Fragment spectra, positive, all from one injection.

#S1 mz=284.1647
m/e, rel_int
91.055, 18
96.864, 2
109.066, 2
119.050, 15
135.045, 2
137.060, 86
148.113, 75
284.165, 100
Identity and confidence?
Composition C18H22NO2+; not identified further.
Peak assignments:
284.165 C18H22NO2+ precursor
148.113 C10H14N+ (C8H8O2 lost)
137.060 C8H9O2+ (C10H13N lost)
119.050 C8H7O+ (C10H15NO lost)
91.055 C7H7+ (C11H15NO2 lost)

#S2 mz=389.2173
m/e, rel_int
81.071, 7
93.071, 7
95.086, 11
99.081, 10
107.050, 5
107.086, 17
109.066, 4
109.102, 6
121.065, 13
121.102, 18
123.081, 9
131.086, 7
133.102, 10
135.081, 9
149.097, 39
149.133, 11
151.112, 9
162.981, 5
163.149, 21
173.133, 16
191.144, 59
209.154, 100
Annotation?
Composition C19H33O8+; not identified further. Likely class: Fatty Acyls.
Peak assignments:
209.154 C13H21O2+ (C6H12O6 lost)
191.144 C13H19O+ (C6H14O7 lost)
173.133 C13H17+
163.149 C12H19+
151.112 C10H15O+
149.133 C11H17+
149.097 C10H13O+
135.081 C9H11O+
133.102 C10H13+
131.086 C10H11+
123.081 C8H11O+
121.102 C9H13+
121.065 C8H9O+
109.102 C8H13+
109.066 C7H9O+
107.086 C8H11+
107.050 C7H7O+
99.081 C6H11O+
95.086 C7H11+
93.071 C7H9+
81.071 C6H9+

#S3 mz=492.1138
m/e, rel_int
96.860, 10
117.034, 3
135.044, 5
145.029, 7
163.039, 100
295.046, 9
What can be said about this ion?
Likely formula C22H18O12 ([M+NH4]+, ion C22H22NO12+).
Peak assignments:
295.046 C13H11O8+ (C9H11NO4 lost)
163.039 C9H7O3+
145.029 C9H5O2+
135.044 C8H7O2+
Structure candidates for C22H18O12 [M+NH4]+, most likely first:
Chicoric acid, O=C(C=Cc1ccc(O)c(O)c1)OC(C(=O)O)C(OC(=O)C=Cc1ccc(O)c(O)c1)C(=O)O 0.26
none of these 0.74

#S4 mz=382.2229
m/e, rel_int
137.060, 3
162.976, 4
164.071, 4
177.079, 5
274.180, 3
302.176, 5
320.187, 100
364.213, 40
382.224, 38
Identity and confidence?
Likely formula C20H31NO6 ([M+H]+, ion C20H32NO6+).
Peak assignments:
382.224 C20H32NO6+ precursor
364.213 C20H30NO5+ (H2O lost)
320.187 C18H26NO4+ (C2H6O2 lost)
302.176 C18H24NO3+ (C2H8O3 lost)
164.071 C9H10NO2+

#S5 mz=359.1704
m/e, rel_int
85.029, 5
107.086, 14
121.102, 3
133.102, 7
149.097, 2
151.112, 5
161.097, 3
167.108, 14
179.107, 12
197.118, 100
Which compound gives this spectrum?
Likely formula C17H26O8 ([M+H]+, ion C17H27O8+).
Peak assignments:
197.118 C11H17O3+ (C6H10O5 lost)
179.107 C11H15O2+ (C6H12O6 lost)
167.108 C10H15O2+ (C7H12O6 lost)
151.112 C10H15O+
133.102 C10H13+
107.086 C8H11+
85.029 C4H5O2+

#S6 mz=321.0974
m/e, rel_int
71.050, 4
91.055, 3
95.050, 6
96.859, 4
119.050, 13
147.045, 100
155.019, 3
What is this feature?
Likely formula C16H16O7 ([M+H]+, ion C16H17O7+). Likely class: Cinnamic acids and derivatives.
Peak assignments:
147.045 C9H7O2+ (C7H10O5 lost)
119.050 C8H7O+
95.050 C6H7O+
Structure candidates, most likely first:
O=C(C=Cc1ccc(O)cc1)OC12CC(O)C(O)C(C1)OC2=O as [M+H]+ 0.10
O=C(C=Cc1ccc(O)cc1)OC1CC(O)(C(=O)O)CC(O)C1O as [M+H-H2O]+ 0.07
4-p-Coumaroyl-1,5-quinolactone, O=C(C=Cc1ccc(O)cc1)OC1C(O)CC2(O)CC1OC2=O as [M+H]+ 0.06
O=C(C=Cc1ccc(O)cc1)OC1CC(C(=O)O)=CC(O)C1O as [M+H]+ 0.05
3-p-Coumaroyl-1,5-quinolactone, O=C(C=Cc1ccc(O)cc1)OC1CC2(O)CC(OC2=O)C1O as [M+H]+ 0.05
none of these 0.67

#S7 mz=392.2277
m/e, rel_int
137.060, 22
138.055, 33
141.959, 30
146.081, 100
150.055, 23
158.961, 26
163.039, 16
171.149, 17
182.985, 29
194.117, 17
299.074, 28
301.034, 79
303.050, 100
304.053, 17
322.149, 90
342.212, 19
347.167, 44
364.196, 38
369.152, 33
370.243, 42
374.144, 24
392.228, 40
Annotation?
No annotation.

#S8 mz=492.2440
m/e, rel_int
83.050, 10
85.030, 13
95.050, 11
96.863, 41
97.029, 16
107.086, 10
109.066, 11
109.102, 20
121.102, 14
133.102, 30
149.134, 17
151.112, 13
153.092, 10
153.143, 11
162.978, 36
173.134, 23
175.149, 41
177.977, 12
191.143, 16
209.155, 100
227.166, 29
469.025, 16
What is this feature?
Likely formula C22H34O11 ([M+NH4]+, ion C22H38NO11+).
Peak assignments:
227.166 C13H23O3+
209.155 C13H21O2+
191.143 C13H19O+
175.149 C13H19+
173.134 C13H17+
153.092 C9H13O2+
151.112 C10H15O+
149.134 C11H17+
133.102 C10H13+
121.102 C9H13+
109.102 C8H13+
109.066 C7H9O+
107.086 C8H11+
97.029 C5H5O2+
95.050 C6H7O+
85.030 C4H5O2+
83.050 C5H7O+

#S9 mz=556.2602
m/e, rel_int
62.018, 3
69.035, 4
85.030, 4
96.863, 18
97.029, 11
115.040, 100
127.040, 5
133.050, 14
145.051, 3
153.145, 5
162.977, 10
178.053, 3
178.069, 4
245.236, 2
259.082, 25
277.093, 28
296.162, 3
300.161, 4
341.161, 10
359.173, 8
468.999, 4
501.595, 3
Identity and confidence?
Likely formula C23H38O14 ([M+NH4]+, ion C23H42NO14+).
Peak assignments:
359.173 C17H27O8+ (C6H15NO6 lost)
277.093 C11H17O8+
259.082 C11H15O7+
162.977 C3HNO7+•
133.050 C5H9O4+
127.040 C6H7O3+
115.040 C5H7O3+
97.029 C5H5O2+
85.030 C4H5O2+
69.035 C4H5O+

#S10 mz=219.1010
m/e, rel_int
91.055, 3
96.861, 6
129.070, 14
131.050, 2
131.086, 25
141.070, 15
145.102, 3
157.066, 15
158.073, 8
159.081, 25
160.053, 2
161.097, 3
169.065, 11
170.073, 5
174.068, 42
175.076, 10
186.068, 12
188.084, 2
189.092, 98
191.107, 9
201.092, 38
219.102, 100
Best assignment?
Composition C13H15O3+; not identified further.
Peak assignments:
219.102 C13H15O3+ precursor
201.092 C13H13O2+ (H2O lost)
191.107 C12H15O2+ (CO lost)
189.092 C12H13O2+ (CH2O lost)
186.068 C12H10O2+•
175.076 C11H11O2+ (C2H4O lost)
174.068 C11H10O2+•
169.065 C12H9O+ (CH6O2 lost)
159.081 C11H11O+ (C2H4O2 lost)
157.066 C11H9O+ (C2H6O2 lost)
141.070 C11H9+ (C2H6O3 lost)
131.086 C10H11+ (C3H4O3 lost)
129.070 C10H9+ (C3H6O3 lost)

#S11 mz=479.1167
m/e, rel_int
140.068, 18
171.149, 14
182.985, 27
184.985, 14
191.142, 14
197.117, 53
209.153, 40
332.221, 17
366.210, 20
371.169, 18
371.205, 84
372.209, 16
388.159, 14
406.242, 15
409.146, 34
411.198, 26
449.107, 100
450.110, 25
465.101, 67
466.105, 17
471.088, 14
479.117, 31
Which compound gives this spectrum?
Unassigned.

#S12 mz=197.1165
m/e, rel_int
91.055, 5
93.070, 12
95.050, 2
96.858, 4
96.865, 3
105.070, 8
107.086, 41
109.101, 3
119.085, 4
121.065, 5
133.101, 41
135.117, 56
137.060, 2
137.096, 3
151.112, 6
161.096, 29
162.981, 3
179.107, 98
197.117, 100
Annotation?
[M+H]+, C11H16O3, CC1(C)CC(O)CC2(C)OC(=O)C=C12, Loliolide [level 2]. (Organoheterocyclic compounds > Benzofurans) May be an in-source fragment of S11.
Peak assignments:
197.117 C11H17O3+ precursor
161.096 C11H13O+ (2 H2O lost)
151.112 C10H15O+ (CH2O2 lost)
137.096 C9H13O+ (C2H4O2 lost)
137.060 C8H9O2+ (C3H8O lost)
135.117 C10H15+ (CH2O3 lost)
133.101 C10H13+ (CH2O2 + H2O lost)
121.065 C8H9O+ (C3H8O2 lost)
119.085 C9H11+ (C2H6O3 lost)
109.101 C8H13+ (C3H4O3 lost)
107.086 C8H11+ (C3H6O3 lost)
105.070 C8H9+ (C3H8O3 lost)
95.050 C6H7O+ (C5H10O2 lost)
93.070 C7H9+ (C4H8O3 lost)
91.055 C7H7+ (C4H10O3 lost)

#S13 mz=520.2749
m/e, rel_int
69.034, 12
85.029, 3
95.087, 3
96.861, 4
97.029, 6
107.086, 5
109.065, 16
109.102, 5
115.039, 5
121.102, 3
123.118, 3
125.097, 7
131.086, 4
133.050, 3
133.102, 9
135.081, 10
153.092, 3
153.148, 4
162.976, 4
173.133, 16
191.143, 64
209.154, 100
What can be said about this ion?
Likely formula C24H38O11 ([M+NH4]+, ion C24H42NO11+).
Peak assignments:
209.154 C13H21O2+
191.143 C13H19O+
173.133 C13H17+
135.081 C9H11O+
133.102 C10H13+
125.097 C8H13O+
115.039 C5H7O3+
109.102 C8H13+
109.065 C7H9O+
107.086 C8H11+
97.029 C5H5O2+
69.034 C4H5O+
Structure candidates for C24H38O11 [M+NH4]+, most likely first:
CC1=C(C=CC(C)OC2OC(COC3OCC(O)C(O)C3O)C(O)C(O)C2O)C(C)(C)CC(=O)C1 0.09
CC(=O)C=CC1=C(C)CC(OC2OC(COC3OCC(O)(CO)C3O)C(O)C(O)C2O)CC1(C)C 0.03
none of these 0.88

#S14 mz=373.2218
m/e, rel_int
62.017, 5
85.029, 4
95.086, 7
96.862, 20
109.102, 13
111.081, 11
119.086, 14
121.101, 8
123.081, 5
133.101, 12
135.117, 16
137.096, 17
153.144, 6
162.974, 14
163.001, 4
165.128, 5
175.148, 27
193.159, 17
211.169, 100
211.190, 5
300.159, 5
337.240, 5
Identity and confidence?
Composition C19H33O7+; not identified further. Likely class: Fatty Acyls.
Peak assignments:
211.169 C13H23O2+ (C6H10O5 lost)
175.148 C13H19+ (C6H14O7 lost)
165.128 C11H17O+
137.096 C9H13O+
135.117 C10H15+
133.101 C10H13+
123.081 C8H11O+
121.101 C9H13+
119.086 C9H11+
111.081 C7H11O+
109.102 C8H13+
95.086 C7H11+
85.029 C4H5O2+

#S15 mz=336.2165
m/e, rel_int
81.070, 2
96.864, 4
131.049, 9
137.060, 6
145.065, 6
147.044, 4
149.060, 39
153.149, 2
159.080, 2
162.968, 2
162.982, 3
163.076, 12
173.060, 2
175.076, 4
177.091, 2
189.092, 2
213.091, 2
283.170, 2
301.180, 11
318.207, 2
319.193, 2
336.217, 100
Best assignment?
Best ion formula, uncertain: C19H30NO4+.
Peak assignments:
336.217 C19H30NO4+ precursor
319.193 C19H27O4+ (NH3 lost)
318.207 C19H28NO3+ (H2O lost)
301.180 C19H25O3+ (H2O + NH3 lost)
189.092 C12H13O2+ (C7H17NO2 lost)
175.076 C11H11O2+ (C8H19NO2 lost)
173.060 C11H9O2+ (C8H21NO2 lost)
163.076 C10H11O2+ (C9H19NO2 lost)
159.080 C11H11O+ (C8H19NO3 lost)
149.060 C9H9O2+ (C10H21NO2 lost)
147.044 C9H7O2+ (C10H23NO2 lost)
145.065 C10H9O+ (C9H21NO3 lost)
137.060 C8H9O2+ (C11H21NO2 lost)
131.049 C9H7O+

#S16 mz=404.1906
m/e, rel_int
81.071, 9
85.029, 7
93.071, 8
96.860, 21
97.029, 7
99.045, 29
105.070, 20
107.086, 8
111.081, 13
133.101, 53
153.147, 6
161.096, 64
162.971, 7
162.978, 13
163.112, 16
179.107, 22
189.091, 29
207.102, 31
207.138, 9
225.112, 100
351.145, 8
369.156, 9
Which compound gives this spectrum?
Likely formula C18H26O9 ([M+NH4]+, ion C18H30NO9+).
Peak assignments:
369.156 C18H25O8+ (H2O + NH3 lost)
351.145 C18H23O7+ (2 H2O + NH3 lost)
225.112 C12H17O4+ (C6H13NO5 lost)
207.138 C13H19O2+ (C5H11NO7 lost)
207.102 C12H15O3+ (C6H15NO6 lost)
179.107 C11H15O2+
163.112 C11H15O+
161.096 C11H13O+
133.101 C10H13+
111.081 C7H11O+
107.086 C8H11+
105.070 C8H9+
99.045 C5H7O2+
97.029 C5H5O2+
93.071 C7H9+
85.029 C4H5O2+
81.071 C6H9+

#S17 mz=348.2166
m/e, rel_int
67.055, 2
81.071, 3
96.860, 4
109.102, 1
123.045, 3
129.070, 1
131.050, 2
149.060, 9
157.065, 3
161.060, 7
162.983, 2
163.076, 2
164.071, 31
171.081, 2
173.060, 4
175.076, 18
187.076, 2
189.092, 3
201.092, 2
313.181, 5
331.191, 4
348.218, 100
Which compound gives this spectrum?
Composition C20H30NO4+; not identified further.
Peak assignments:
348.218 C20H30NO4+ precursor
331.191 C20H27O4+ (NH3 lost)
313.181 C20H25O3+ (H2O + NH3 lost)
201.092 C13H13O2+ (C7H17NO2 lost)
189.092 C12H13O2+ (C8H17NO2 lost)
187.076 C12H11O2+ (C8H19NO2 lost)
175.076 C11H11O2+ (C9H19NO2 lost)
173.060 C11H9O2+ (C9H21NO2 lost)
171.081 C12H11O+ (C8H19NO3 lost)
164.071 C9H10NO2+ (C11H20O2 lost)
163.076 C10H11O2+ (C10H19NO2 lost)
161.060 C10H9O2+ (C10H21NO2 lost)
157.065 C11H9O+ (C9H21NO3 lost)
149.060 C9H9O2+ (C11H21NO2 lost)
131.050 C9H7O+
129.070 C10H9+
123.045 C7H7O2+
109.102 C8H13+
81.071 C6H9+
67.055 C5H7+

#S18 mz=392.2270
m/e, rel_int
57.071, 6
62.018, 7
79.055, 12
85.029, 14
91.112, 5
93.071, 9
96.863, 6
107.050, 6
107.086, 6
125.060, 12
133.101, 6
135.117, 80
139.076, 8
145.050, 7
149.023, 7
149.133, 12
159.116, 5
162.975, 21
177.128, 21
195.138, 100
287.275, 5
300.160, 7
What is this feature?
Composition C18H34NO8+; not identified further. Likely class: Fatty Acyls.
Peak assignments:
195.138 C12H19O2+ (C6H15NO6 lost)
177.128 C12H17O+
162.975 C3HNO7+•
149.133 C11H17+
149.023 C8H5O3+
145.050 C6H9O4+
139.076 C8H11O2+
135.117 C10H15+
133.101 C10H13+
125.060 C7H9O2+
107.086 C8H11+
107.050 C7H7O+
93.071 C7H9+
85.029 C4H5O2+
79.055 C6H7+
57.071 C4H9+

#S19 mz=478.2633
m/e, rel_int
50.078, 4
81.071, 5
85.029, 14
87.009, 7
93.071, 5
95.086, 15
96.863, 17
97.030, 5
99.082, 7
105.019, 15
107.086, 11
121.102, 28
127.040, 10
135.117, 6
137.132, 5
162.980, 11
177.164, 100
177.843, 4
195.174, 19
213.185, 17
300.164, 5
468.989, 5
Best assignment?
Likely formula C22H36O10 ([M+NH4]+, ion C22H40NO10+).
Peak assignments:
213.185 C13H25O2+
195.174 C13H23O+
177.164 C13H21+
137.132 C10H17+
135.117 C10H15+
127.040 C6H7O3+
121.102 C9H13+
107.086 C8H11+
105.019 C3H5O4+
99.082 C6H11O+
97.030 C5H5O2+
95.086 C7H11+
93.071 C7H9+
87.009 C3H3O3+
85.029 C4H5O2+
81.071 C6H9+

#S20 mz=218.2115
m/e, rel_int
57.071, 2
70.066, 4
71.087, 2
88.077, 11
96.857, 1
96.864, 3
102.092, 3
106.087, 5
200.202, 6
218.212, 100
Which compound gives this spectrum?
Composition C12H28NO2+; not identified further. Likely class: Organonitrogen compounds.
Peak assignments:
218.212 C12H28NO2+ precursor
200.202 C12H26NO+ (H2O lost)
106.087 C4H12NO2+ (C8H16 lost)
102.092 C5H12NO+ (C7H16O lost)
88.077 C4H10NO+ (C8H18O lost)
71.087 C5H11+ (C7H17NO2 lost)
70.066 C4H8N+ (C8H20O2 lost)
57.071 C4H9+ (C8H19NO2 lost)

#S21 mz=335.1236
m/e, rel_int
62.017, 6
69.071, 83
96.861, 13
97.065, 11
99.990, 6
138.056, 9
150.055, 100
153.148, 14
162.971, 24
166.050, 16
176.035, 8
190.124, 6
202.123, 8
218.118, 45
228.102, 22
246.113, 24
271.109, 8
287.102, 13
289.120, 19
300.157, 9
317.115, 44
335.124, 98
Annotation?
Composition C16H19N2O6+; not identified further.
Peak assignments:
335.124 C16H19N2O6+ precursor
317.115 C16H17N2O5+ (H2O lost)
289.120 C15H17N2O4+ (CH2O2 lost)
271.109 C15H15N2O3+ (CH2O2 + H2O lost)
246.113 C14H16NO3+ (C2H3NO3 lost)
228.102 C14H14NO2+ (C2H5NO4 lost)
218.118 C13H16NO2+ (C3H3NO4 lost)
202.123 C13H16NO+ (C3H3NO5 lost)
190.124 C12H16NO+ (C4H3NO5 lost)
176.035 C9H6NO3+ (C7H13NO3 lost)
166.050 C8H8NO3+ (C8H11NO3 lost)
150.055 C8H8NO2+ (C8H11NO4 lost)
138.056 C7H8NO2+ (C9H11NO4 lost)
97.065 C6H9O+
69.071 C5H9+

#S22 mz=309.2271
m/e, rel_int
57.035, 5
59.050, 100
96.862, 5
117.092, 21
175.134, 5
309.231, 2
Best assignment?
Likely formula C15H32O6 ([M+H]+, ion C15H33O6+). Likely class: Organooxygen compounds.
Peak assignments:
309.231 C15H33O6+ precursor
175.134 C9H19O3+ (C6H14O3 lost)
117.092 C6H13O2+ (C9H20O4 lost)
59.050 C3H7O+
57.035 C3H5O+
Structure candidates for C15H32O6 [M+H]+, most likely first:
PPG (5), CC(O)COC(C)COC(C)COC(C)COC(C)CO 0.28
CC(O)COCC(C)OC(C)COCC(C)OC(C)CO 0.08
CC(O)COC(C)COCC(C)OCC(C)OCC(C)O 0.04
OCCCOCCCOCCCOCCCOCCCO 0.03
none of these 0.57

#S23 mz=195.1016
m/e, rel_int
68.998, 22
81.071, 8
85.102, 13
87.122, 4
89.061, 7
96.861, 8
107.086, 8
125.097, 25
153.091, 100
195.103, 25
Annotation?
Composition C11H15O3+; not identified further.
Peak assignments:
195.103 C11H15O3+ precursor
153.091 C9H13O2+ (C2H2O lost)
125.097 C8H13O+ (C3H2O2 lost)
107.086 C8H11+ (C3H4O3 lost)
81.071 C6H9+ (C5H6O3 lost)
68.998 C3HO2+ (C8H14O lost)

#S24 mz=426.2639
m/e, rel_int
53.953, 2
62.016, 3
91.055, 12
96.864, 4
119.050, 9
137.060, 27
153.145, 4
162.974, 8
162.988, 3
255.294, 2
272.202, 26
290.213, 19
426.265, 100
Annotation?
Composition C26H36NO4+; not identified further.
Peak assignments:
426.265 C26H36NO4+ precursor
290.213 C18H28NO2+ (C8H8O2 lost)
272.202 C18H26NO+ (C8H10O3 lost)
137.060 C8H9O2+
119.050 C8H7O+
91.055 C7H7+

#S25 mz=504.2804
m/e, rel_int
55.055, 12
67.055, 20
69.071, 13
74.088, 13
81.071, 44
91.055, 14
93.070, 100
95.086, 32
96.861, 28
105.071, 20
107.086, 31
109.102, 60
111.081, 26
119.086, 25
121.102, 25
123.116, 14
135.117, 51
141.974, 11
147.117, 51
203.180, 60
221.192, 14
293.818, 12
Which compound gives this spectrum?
Likely formula C24H38O10 ([M+NH4]+, ion C24H42NO10+).
Peak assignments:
221.192 C15H25O+
203.180 C15H23+
147.117 C11H15+
135.117 C10H15+
121.102 C9H13+
119.086 C9H11+
111.081 C7H11O+
109.102 C8H13+
107.086 C8H11+
105.071 C8H9+
95.086 C7H11+
93.070 C7H9+
91.055 C7H7+
81.071 C6H9+
69.071 C5H9+
67.055 C5H7+
55.055 C4H7+
